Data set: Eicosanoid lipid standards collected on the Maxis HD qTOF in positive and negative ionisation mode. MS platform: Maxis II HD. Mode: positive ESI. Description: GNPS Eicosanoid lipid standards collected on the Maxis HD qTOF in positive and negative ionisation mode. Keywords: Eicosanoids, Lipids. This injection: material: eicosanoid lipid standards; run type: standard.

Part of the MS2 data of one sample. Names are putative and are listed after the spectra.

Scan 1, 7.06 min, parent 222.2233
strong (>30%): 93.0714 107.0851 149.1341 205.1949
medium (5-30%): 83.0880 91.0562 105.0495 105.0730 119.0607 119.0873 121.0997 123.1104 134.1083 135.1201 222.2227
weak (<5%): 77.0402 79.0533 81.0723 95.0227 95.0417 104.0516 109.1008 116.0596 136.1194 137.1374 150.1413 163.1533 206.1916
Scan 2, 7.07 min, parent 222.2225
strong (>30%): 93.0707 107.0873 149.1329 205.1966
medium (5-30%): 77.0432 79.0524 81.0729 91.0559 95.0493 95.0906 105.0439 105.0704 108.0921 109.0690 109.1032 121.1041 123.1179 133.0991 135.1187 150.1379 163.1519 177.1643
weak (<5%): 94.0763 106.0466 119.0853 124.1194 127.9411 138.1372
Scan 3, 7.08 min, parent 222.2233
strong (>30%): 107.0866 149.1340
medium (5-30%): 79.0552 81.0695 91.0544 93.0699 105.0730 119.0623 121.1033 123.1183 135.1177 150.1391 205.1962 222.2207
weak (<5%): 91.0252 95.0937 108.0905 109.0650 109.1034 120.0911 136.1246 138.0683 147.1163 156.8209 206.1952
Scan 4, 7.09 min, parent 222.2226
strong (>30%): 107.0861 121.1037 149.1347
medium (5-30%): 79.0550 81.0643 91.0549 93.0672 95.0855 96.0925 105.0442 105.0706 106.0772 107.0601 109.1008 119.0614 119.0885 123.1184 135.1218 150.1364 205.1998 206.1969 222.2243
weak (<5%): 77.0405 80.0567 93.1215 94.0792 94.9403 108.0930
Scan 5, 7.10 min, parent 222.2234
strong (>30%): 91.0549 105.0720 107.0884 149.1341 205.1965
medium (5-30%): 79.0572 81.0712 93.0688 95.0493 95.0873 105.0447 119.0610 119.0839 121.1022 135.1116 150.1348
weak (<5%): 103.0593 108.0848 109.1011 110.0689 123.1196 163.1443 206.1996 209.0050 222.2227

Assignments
1 (222.2233): The ion is C15H28N+.
Peaks: 91.0562: C7H7+ | 93.0714: C7H9+ | 107.0851: C8H11+ | 119.0873: C9H11+ | 149.1341: C11H17+ | 205.1949: C15H25+ | 222.2227: precursor
2 (222.2225): The ion is C15H28N+.
Peaks: 91.0559: C7H7+ | 93.0707: C7H9+ | 105.0704: C8H9+ | 107.0873: C8H11+ | 109.1032: C8H13+ | 123.1179: C9H15+ | 135.1187: C10H15+ | 149.1329: C11H17+ | 177.1643: C13H21+ | 205.1966: C15H25+
3 (222.2233): The ion is C15H28N+.
Peaks: 79.0552: C6H7+ | 81.0695: C6H9+ | 91.0544: C7H7+ | 93.0699: C7H9+ | 107.0866: C8H11+ | 121.1033: C9H13+ | 123.1183: C9H15+ | 135.1177: C10H15+ | 149.1340: C11H17+ | 205.1962: C15H25+ | 222.2207: precursor
4 (222.2226): The ion is C15H28N+.
Peaks: 79.0550: C6H7+ | 91.0549: C7H7+ | 95.0855: C7H11+ | 105.0706: C8H9+ | 107.0861: C8H11+ | 109.1008: C8H13+ | 123.1184: C9H15+ | 149.1347: C11H17+ | 222.2243: precursor
5 (222.2234): The ion is C15H28N+.
Peaks: 81.0712: C6H9+ | 91.0549: C7H7+ | 95.0873: C7H11+ | 105.0720: C8H9+ | 121.1022: C9H13+ | 149.1341: C11H17+ | 205.1965: C15H25+ | 222.2227: precursor
